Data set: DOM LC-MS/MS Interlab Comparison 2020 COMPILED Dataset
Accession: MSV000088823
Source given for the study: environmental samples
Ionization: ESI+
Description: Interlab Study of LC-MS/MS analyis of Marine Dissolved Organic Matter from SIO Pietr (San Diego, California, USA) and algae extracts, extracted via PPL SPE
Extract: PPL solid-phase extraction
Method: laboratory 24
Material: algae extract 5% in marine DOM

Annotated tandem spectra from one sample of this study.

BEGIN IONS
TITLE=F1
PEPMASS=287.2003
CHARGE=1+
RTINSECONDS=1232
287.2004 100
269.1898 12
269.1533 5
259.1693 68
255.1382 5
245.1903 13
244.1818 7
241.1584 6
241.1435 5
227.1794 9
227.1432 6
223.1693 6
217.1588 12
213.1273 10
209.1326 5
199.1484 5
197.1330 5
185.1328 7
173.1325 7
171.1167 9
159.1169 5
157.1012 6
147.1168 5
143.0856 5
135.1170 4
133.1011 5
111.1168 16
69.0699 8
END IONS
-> Ion formula C19H27O2+; adduct and structure open. Estimated probability 1.00.
Peak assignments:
  69.0699 C5H9+
  111.1168 C8H15+
  133.1011 C10H13+
  135.1170 C10H15+
  143.0856 C11H11+
  147.1168 C11H15+
  157.1012 C12H13+
  159.1169 C12H15+
  171.1167 C13H15+
  173.1325 C13H17+
  185.1328 C14H17+
  197.1330 C15H17+
  199.1484 C15H19+
  209.1326 C16H17+
  213.1273 C15H17O+
  217.1588 C15H21O+
  223.1693 C14H23O2+
  227.1432 C16H19O+
  227.1794 C17H23+
  241.1584 C17H21O+
  244.1818 C17H24O+•
  245.1903 C17H25O+
  259.1693 C17H23O2+
  269.1898 C19H25O+
  287.2004 precursor

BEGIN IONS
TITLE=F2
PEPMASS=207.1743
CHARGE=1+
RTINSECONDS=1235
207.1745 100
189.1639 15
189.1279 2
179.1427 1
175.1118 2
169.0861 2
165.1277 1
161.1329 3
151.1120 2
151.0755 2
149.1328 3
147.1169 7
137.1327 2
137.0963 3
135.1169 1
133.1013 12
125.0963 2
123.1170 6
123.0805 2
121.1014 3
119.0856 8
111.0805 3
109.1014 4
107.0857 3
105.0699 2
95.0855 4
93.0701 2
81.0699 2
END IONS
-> Ion formula C14H23O+; adduct and structure open. Estimated probability 1.00.
Peak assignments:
  81.0699 C6H9+
  93.0701 C7H9+
  95.0855 C7H11+
  105.0699 C8H9+
  107.0857 C8H11+
  109.1014 C8H13+
  111.0805 C7H11O+
  119.0856 C9H11+
  121.1014 C9H13+
  123.0805 C8H11O+
  123.1170 C9H15+
  125.0963 C8H13O+
  133.1013 C10H13+
  135.1169 C10H15+
  137.0963 C9H13O+
  137.1327 C10H17+
  147.1169 C11H15+
  149.1328 C11H17+
  151.1120 C10H15O+
  161.1329 C12H17+
  165.1277 C11H17O+
  179.1427 C12H19O+
  189.1639 C14H21+
  207.1745 precursor

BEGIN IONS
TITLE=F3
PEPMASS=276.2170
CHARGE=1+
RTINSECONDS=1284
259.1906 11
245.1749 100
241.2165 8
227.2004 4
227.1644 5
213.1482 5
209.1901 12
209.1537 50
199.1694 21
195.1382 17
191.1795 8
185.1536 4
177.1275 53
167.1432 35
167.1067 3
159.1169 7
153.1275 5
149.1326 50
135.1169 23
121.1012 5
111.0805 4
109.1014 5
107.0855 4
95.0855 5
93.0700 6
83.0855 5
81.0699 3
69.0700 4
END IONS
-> C14H30NO4+; most likely C14H26O4 as [M+NH4]+. No structure assigned. Class: Fatty Acyls. Estimated probability 0.99.
Peak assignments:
  83.0855 C6H11+
  93.0700 C7H9+
  95.0855 C7H11+
  107.0855 C8H11+
  109.1014 C8H13+
  121.1012 C9H13+
  135.1169 C10H15+
  149.1326 C11H17+
  159.1169 C12H15+
  167.1432 C11H19O+
  177.1275 C12H17O+
  185.1536 C11H21O2+
  195.1382 C12H19O2+
  199.1694 C12H23O2+
  209.1537 C13H21O2+
  213.1482 C12H21O3+
  227.1644 C13H23O3+
  245.1749 C13H25O4+
  259.1906 C14H27O4+

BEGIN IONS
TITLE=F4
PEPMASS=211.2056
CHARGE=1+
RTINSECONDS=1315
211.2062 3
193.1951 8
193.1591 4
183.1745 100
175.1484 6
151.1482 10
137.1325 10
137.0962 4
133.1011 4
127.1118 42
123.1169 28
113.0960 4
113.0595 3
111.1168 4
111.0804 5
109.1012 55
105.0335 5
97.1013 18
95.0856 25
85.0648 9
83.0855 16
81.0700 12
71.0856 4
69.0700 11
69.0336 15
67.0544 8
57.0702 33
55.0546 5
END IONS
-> Ion formula C14H27O+; adduct and structure open. Estimated probability 1.00.
Peak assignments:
  55.0546 C4H7+
  57.0702 C4H9+
  67.0544 C5H7+
  69.0336 C4H5O+
  69.0700 C5H9+
  81.0700 C6H9+
  83.0855 C6H11+
  85.0648 C5H9O+
  95.0856 C7H11+
  97.1013 C7H13+
  109.1012 C8H13+
  111.0804 C7H11O+
  113.0960 C7H13O+
  123.1169 C9H15+
  127.1118 C8H15O+
  137.1325 C10H17+
  151.1482 C11H19+
  183.1745 C12H23O+
  193.1951 C14H25+
  211.2062 precursor

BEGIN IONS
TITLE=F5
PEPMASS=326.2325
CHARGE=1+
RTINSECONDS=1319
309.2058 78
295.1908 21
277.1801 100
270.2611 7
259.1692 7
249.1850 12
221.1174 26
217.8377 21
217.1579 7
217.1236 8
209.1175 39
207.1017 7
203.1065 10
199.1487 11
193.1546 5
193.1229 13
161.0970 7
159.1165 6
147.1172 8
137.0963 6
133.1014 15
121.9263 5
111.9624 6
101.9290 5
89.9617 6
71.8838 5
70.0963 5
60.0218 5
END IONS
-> Ion formula C18H32NO4+; adduct and structure open. Estimated probability 1.00.
Peak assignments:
  133.1014 C10H13+
  137.0963 C9H13O+
  147.1172 C11H15+
  159.1165 C12H15+
  161.0970 C11H13O+
  193.1229 C12H17O2+
  199.1487 C15H19+
  209.1175 C12H17O3+
  217.1579 C15H21O+
  249.1850 C16H25O2+
  259.1692 C17H23O2+
  277.1801 C17H25O3+
  295.1908 C17H27O4+
  309.2058 C18H29O4+

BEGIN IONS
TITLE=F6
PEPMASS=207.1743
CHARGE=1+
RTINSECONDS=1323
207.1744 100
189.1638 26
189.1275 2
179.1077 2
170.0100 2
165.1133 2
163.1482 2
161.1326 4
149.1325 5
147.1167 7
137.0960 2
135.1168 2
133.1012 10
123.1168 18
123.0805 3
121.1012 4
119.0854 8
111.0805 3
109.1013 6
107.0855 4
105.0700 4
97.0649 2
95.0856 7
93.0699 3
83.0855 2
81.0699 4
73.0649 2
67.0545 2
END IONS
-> Ion formula C14H23O+; adduct and structure open. Estimated probability 1.00.
Peak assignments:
  67.0545 C5H7+
  73.0649 C4H9O+
  81.0699 C6H9+
  83.0855 C6H11+
  93.0699 C7H9+
  95.0856 C7H11+
  97.0649 C6H9O+
  105.0700 C8H9+
  107.0855 C8H11+
  109.1013 C8H13+
  111.0805 C7H11O+
  119.0854 C9H11+
  121.1012 C9H13+
  123.0805 C8H11O+
  123.1168 C9H15+
  133.1012 C10H13+
  135.1168 C10H15+
  137.0960 C9H13O+
  147.1167 C11H15+
  149.1325 C11H17+
  161.1326 C12H17+
  163.1482 C12H19+
  189.1638 C14H21+
  207.1744 precursor

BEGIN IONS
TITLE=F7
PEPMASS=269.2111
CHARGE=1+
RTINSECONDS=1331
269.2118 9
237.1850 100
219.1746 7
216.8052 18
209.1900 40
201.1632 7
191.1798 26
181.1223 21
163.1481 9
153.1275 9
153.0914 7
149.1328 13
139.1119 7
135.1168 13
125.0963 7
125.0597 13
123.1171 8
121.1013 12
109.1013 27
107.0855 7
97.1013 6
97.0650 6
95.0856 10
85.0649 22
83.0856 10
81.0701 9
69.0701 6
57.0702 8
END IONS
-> C16H29O3+; most likely C16H28O3 as [M+H]+. No structure assigned. Estimated probability 0.86.
Peak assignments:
  57.0702 C4H9+
  69.0701 C5H9+
  81.0701 C6H9+
  83.0856 C6H11+
  85.0649 C5H9O+
  95.0856 C7H11+
  97.0650 C6H9O+
  97.1013 C7H13+
  107.0855 C8H11+
  109.1013 C8H13+
  121.1013 C9H13+
  123.1171 C9H15+
  125.0597 C7H9O2+
  125.0963 C8H13O+
  135.1168 C10H15+
  139.1119 C9H15O+
  149.1328 C11H17+
  153.0914 C9H13O2+
  153.1275 C10H17O+
  163.1481 C12H19+
  181.1223 C11H17O2+
  191.1798 C14H23+
  201.1632 C15H21+
  209.1900 C14H25O+
  219.1746 C15H23O+
  237.1850 C15H25O2+
  269.2118 precursor

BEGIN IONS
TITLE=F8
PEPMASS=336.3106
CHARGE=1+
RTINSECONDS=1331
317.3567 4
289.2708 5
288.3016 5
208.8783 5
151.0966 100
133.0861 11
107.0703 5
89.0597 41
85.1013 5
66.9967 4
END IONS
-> [M+NH4]+ of C18H38O4: Triethylene Glycol Monododecyl Ether, CCCCCCCCCCCCOCCOCCOCCO, or an isomer much like it. Class: Organooxygen compounds. Estimated probability 0.91.
Structure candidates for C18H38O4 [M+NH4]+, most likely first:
  Triethylene Glycol Monododecyl Ether, CCCCCCCCCCCCOCCOCCOCCO (0.35)
  2-[2-[2-(10-methylundecoxy)ethoxy]ethoxy]ethanol, CC(C)CCCCCCCCCOCCOCCOCCO (0.06)
  2-[2-[2-(3-methylundecoxy)ethoxy]ethoxy]ethanol, CCCCCCCCC(C)CCOCCOCCOCCO (0.05)
  2-[2-[2-(9-methylundecoxy)ethoxy]ethoxy]ethanol, CCC(C)CCCCCCCCOCCOCCOCCO (0.04)
  2-[2-[2-(5-methylundecoxy)ethoxy]ethoxy]ethanol, CCCCCCC(C)CCCCOCCOCCOCCO (0.03)
  something else (0.47)
Peak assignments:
  85.1013 C6H13+
  107.0703 C4H11O3+
  151.0966 C6H15O4+

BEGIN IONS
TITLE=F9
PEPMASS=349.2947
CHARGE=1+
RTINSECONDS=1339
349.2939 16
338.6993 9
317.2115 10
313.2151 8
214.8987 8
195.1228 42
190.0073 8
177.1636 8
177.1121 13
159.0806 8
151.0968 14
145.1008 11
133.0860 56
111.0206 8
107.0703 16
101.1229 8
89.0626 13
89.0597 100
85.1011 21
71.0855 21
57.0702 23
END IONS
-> C19H41O5+; most likely C19H40O5 as [M+H]+. No structure assigned. Class: Organooxygen compounds. Estimated probability 0.94.
Structure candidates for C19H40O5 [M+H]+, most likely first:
  2-[2-[2-(2-undecoxyethoxy)ethoxy]ethoxy]ethanol, CCCCCCCCCCCOCCOCCOCCOCCO (0.30)
  2-[2-[2-[2-(3-methyldecoxy)ethoxy]ethoxy]ethoxy]ethanol, CCCCCCCC(C)CCOCCOCCOCCOCCO (0.06)
  2-[2-[2-[2-(2-methyldecoxy)ethoxy]ethoxy]ethoxy]ethanol, CCCCCCCCC(C)COCCOCCOCCOCCO (0.05)
  2-[2-[2-[2-(9-methyldecoxy)ethoxy]ethoxy]ethoxy]ethanol, CC(C)CCCCCCCCOCCOCCOCCOCCO (0.04)
  2-[2-[2-[2-(4-methyldecoxy)ethoxy]ethoxy]ethoxy]ethanol, CCCCCCC(C)CCCOCCOCCOCCOCCO (0.03)
  something else (0.52)
Peak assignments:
  57.0702 C4H9+
  71.0855 C5H11+
  85.1011 C6H13+
  107.0703 C4H11O3+
  145.1008 C11H13+
  151.0968 C6H15O4+
  177.1636 C13H21+
  195.1228 C8H19O5+
  349.2939 precursor

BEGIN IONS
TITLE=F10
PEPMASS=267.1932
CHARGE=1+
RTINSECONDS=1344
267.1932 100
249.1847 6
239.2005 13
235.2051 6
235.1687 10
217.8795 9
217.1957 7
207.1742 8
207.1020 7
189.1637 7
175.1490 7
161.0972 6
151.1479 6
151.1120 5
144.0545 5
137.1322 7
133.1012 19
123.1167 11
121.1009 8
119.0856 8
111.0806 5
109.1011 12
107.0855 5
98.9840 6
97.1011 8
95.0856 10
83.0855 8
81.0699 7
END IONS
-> C14H28NaO3+; most likely C14H28O3 as [M+Na]+. No structure assigned. Another ion of the same compound would help confirm this. Estimated probability 0.92.
Peak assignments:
  81.0699 C6H9+
  83.0855 C6H11+
  95.0856 C7H11+
  97.1011 C7H13+
  107.0855 C8H11+
  109.1011 C8H13+
  111.0806 C7H11O+
  119.0856 C9H11+
  121.1009 C9H13+
  123.1167 C9H15+
  133.1012 C10H13+
  137.1322 C10H17+
  151.1479 C11H19+
  175.1490 C13H19+
  189.1637 C14H21+
  207.1742 C14H23O+
  267.1932 precursor

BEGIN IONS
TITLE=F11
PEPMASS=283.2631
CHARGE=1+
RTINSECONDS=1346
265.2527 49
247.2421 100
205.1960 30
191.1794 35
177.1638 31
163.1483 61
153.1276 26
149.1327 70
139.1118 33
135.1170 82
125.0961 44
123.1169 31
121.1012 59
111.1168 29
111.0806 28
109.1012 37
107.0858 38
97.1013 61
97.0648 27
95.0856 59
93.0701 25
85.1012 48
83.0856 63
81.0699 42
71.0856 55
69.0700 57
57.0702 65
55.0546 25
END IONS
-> Ion formula C18H35O2+; adduct and structure open. Estimated probability 1.00.
Peak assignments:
  55.0546 C4H7+
  57.0702 C4H9+
  69.0700 C5H9+
  71.0856 C5H11+
  81.0699 C6H9+
  83.0856 C6H11+
  85.1012 C6H13+
  93.0701 C7H9+
  95.0856 C7H11+
  97.0648 C6H9O+
  97.1013 C7H13+
  107.0858 C8H11+
  109.1012 C8H13+
  111.0806 C7H11O+
  111.1168 C8H15+
  121.1012 C9H13+
  123.1169 C9H15+
  125.0961 C8H13O+
  135.1170 C10H15+
  139.1118 C9H15O+
  149.1327 C11H17+
  153.1276 C10H17O+
  205.1960 C15H25+
  247.2421 C18H31+
  265.2527 C18H33O+

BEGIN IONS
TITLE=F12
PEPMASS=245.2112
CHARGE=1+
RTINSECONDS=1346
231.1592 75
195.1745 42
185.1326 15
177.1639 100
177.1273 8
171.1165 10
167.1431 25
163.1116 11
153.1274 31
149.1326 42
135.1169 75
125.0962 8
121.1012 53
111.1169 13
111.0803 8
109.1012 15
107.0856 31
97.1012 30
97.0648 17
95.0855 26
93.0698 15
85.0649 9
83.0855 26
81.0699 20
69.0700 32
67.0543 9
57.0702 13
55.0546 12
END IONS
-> C14H29O3+; most likely C14H28O3 as [M+H]+. No structure assigned. Estimated probability 0.98.
Peak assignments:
  55.0546 C4H7+
  57.0702 C4H9+
  67.0543 C5H7+
  69.0700 C5H9+
  81.0699 C6H9+
  83.0855 C6H11+
  85.0649 C5H9O+
  93.0698 C7H9+
  95.0855 C7H11+
  97.0648 C6H9O+
  97.1012 C7H13+
  107.0856 C8H11+
  109.1012 C8H13+
  111.0803 C7H11O+
  111.1169 C8H15+
  121.1012 C9H13+
  125.0962 C8H13O+
  149.1326 C11H17+
  167.1431 C11H19O+
  177.1639 C13H21+
  195.1745 C13H23O+

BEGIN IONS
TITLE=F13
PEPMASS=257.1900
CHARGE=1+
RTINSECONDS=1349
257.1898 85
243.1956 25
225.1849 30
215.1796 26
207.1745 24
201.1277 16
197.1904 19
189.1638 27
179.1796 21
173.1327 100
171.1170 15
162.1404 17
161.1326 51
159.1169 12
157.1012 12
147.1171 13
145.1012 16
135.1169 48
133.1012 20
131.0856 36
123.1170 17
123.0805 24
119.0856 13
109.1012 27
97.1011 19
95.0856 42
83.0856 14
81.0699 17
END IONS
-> Ion formula C18H25O+; adduct and structure open. Estimated probability 1.00.
Peak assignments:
  81.0699 C6H9+
  83.0856 C6H11+
  95.0856 C7H11+
  97.1011 C7H13+
  109.1012 C8H13+
  119.0856 C9H11+
  123.0805 C8H11O+
  123.1170 C9H15+
  131.0856 C10H11+
  133.1012 C10H13+
  135.1169 C10H15+
  145.1012 C11H13+
  147.1171 C11H15+
  157.1012 C12H13+
  159.1169 C12H15+
  161.1326 C12H17+
  162.1404 C12H18+•
  171.1170 C13H15+
  173.1327 C13H17+
  189.1638 C14H21+
  201.1277 C14H17O+
  207.1745 C14H23O+
  215.1796 C16H23+
  257.1898 precursor

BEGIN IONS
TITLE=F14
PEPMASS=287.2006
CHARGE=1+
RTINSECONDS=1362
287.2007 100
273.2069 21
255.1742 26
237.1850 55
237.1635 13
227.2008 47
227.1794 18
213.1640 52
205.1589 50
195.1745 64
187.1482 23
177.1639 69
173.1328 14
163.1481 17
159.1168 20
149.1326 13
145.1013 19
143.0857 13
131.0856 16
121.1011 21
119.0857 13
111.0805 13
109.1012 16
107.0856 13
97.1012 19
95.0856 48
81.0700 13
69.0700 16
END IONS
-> Ion formula C19H27O2+; adduct and structure open. Estimated probability 1.00.
Peak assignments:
  69.0700 C5H9+
  81.0700 C6H9+
  95.0856 C7H11+
  97.1012 C7H13+
  107.0856 C8H11+
  109.1012 C8H13+
  111.0805 C7H11O+
  119.0857 C9H11+
  121.1011 C9H13+
  131.0856 C10H11+
  143.0857 C11H11+
  145.1013 C11H13+
  149.1326 C11H17+
  159.1168 C12H15+
  163.1481 C12H19+
  173.1328 C13H17+
  177.1639 C13H21+
  187.1482 C14H19+
  195.1745 C13H23O+
  205.1589 C14H21O+
  213.1640 C16H21+
  227.1794 C17H23+
  237.1635 C18H21+
  237.1850 C15H25O2+
  255.1742 C18H23O+
  287.2007 precursor

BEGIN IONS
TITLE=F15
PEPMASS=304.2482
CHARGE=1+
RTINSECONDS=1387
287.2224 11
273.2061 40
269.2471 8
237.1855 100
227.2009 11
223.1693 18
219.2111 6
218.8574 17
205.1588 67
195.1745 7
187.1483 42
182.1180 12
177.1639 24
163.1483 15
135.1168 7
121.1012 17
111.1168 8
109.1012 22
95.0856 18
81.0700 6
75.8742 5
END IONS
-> C16H34NO4+; most likely C16H30O4 as [M+NH4]+. No structure assigned. Class: Fatty Acyls. Estimated probability 1.00.
Peak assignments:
  81.0700 C6H9+
  95.0856 C7H11+
  109.1012 C8H13+
  111.1168 C8H15+
  121.1012 C9H13+
  135.1168 C10H15+
  163.1483 C12H19+
  177.1639 C13H21+
  187.1483 C14H19+
  195.1745 C13H23O+
  205.1588 C14H21O+
  223.1693 C14H23O2+
  227.2009 C14H27O2+
  237.1855 C15H25O2+
  273.2061 C15H29O4+
  287.2224 C16H31O4+

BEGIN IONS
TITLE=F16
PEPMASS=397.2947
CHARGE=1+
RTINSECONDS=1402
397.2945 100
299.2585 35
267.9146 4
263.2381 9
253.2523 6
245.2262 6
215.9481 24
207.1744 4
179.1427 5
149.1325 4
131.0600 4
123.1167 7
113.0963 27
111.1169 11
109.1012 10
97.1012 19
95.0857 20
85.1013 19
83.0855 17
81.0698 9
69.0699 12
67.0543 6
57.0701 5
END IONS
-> Ion formula C23H41O5+; adduct and structure open. Estimated probability 0.96.
Peak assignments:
  57.0701 C4H9+
  67.0543 C5H7+
  69.0699 C5H9+
  81.0698 C6H9+
  83.0855 C6H11+
  85.1013 C6H13+
  95.0857 C7H11+
  97.1012 C7H13+
  109.1012 C8H13+
  111.1169 C8H15+
  113.0963 C7H13O+
  123.1167 C9H15+
  149.1325 C11H17+
  179.1427 C12H19O+
  207.1744 C14H23O+
  245.2262 C18H29+
  253.2523 C17H33O+
  263.2381 C18H31O+
  299.2585 C18H35O3+
  397.2945 precursor

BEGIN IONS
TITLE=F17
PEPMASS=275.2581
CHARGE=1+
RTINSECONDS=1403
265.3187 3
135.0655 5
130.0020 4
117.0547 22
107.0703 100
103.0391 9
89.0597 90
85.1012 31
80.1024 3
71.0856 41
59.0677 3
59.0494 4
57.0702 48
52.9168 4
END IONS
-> Ion formula C16H35O3+; adduct and structure open. Class: Organooxygen compounds. Estimated probability 1.00.
Peak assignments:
  57.0702 C4H9+
  71.0856 C5H11+
  85.1012 C6H13+
  107.0703 C4H11O3+

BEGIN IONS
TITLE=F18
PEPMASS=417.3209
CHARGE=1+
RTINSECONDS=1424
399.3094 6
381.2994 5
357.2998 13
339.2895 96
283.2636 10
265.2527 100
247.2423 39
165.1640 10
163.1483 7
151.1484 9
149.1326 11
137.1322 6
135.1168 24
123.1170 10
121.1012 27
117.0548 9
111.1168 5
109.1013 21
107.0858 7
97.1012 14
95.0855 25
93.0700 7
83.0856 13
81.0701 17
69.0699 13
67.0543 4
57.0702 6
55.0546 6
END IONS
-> C23H45O6+; most likely C23H44O6 as [M+H]+. No structure assigned. Estimated probability 0.99.
Peak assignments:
  55.0546 C4H7+
  57.0702 C4H9+
  69.0699 C5H9+
  81.0701 C6H9+
  83.0856 C6H11+
  93.0700 C7H9+
  95.0855 C7H11+
  97.1012 C7H13+
  107.0858 C8H11+
  109.1013 C8H13+
  111.1168 C8H15+
  117.0548 C5H9O3+
  121.1012 C9H13+
  123.1170 C9H15+
  135.1168 C10H15+
  137.1322 C10H17+
  149.1326 C11H17+
  151.1484 C11H19+
  163.1483 C12H19+
  165.1640 C12H21+
  265.2527 C18H33O+
  283.2636 C18H35O2+
  339.2895 C21H39O3+
  357.2998 C21H41O4+
  381.2994 C23H41O4+

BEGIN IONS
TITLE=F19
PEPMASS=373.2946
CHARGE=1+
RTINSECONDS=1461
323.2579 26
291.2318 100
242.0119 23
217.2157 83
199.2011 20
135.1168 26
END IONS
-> C21H41O5+; most likely C21H40O5 as [M+H]+. No structure assigned. Estimated probability 0.92.
Structure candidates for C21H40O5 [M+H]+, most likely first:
  methyl 13-hydroxy-9,10-dimethoxyoctadec-11-enoate, CCCCCC(O)C=CC(OC)C(CCCCCCCC(=O)OC)OC (0.24)
  14-methoxy-2-methoxycarbonyloctadecanoic acid, CCCCC(CCCCCCCCCCCC(C(=O)O)C(=O)OC)OC (0.04)
  dimethyl 8-hydroxy-2,2,14,14-tetramethylpentadecanedioate, COC(=O)C(C)(C)CCCCCC(O)CCCCCC(C)(C)C(=O)OC (0.03)
  something else (0.69)
Peak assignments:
  135.1168 C10H15+
  217.2157 C13H29O2+
  291.2318 C19H31O2+
  323.2579 C20H35O3+

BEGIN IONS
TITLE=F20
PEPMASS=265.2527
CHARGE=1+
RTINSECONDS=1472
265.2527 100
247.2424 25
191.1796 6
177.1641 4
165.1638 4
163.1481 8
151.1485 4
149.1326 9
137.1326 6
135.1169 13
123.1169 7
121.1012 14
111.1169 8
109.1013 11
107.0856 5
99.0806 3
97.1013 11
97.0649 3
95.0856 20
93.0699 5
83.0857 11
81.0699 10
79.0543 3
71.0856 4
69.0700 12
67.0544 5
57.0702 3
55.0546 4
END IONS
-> FA 18:1, C18H34O2, [M+H-H2O]+ (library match). Belongs to fatty acid.
Peak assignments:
  55.0546 C4H7+
  57.0702 C4H9+
  67.0544 C5H7+
  69.0700 C5H9+
  71.0856 C5H11+
  79.0543 C6H7+
  81.0699 C6H9+
  83.0857 C6H11+
  93.0699 C7H9+
  95.0856 C7H11+
  97.0649 C6H9O+
  97.1013 C7H13+
  99.0806 C6H11O+
  107.0856 C8H11+
  109.1013 C8H13+
  111.1169 C8H15+
  121.1012 C9H13+
  123.1169 C9H15+
  135.1169 C10H15+
  137.1326 C10H17+
  149.1326 C11H17+
  151.1485 C11H19+
  163.1481 C12H19+
  165.1638 C12H21+
  177.1641 C13H21+
  191.1796 C14H23+
  247.2424 C18H31+
  265.2527 precursor

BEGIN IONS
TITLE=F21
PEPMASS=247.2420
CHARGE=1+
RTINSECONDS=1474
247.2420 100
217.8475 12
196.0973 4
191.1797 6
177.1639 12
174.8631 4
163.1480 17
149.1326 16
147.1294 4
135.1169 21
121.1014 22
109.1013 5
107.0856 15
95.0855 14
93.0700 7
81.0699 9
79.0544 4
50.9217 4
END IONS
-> Ion formula C18H31+; adduct and structure open. Estimated probability 1.00. Possibly an in-source product of F20.
Peak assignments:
  79.0544 C6H7+
  81.0699 C6H9+
  93.0700 C7H9+
  95.0855 C7H11+
  107.0856 C8H11+
  109.1013 C8H13+
  121.1014 C9H13+
  135.1169 C10H15+
  149.1326 C11H17+
  163.1480 C12H19+
  177.1639 C13H21+
  191.1797 C14H23+
  247.2420 precursor

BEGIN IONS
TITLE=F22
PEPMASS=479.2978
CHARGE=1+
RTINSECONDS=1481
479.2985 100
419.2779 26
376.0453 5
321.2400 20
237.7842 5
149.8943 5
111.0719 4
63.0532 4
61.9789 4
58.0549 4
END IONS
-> C25H44NaO7+; most likely C25H44O7 as [M+Na]+. No structure assigned. Estimated probability 0.93.
Peak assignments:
  321.2400 C18H34NaO3+
  419.2779 C23H40NaO5+
  479.2985 precursor
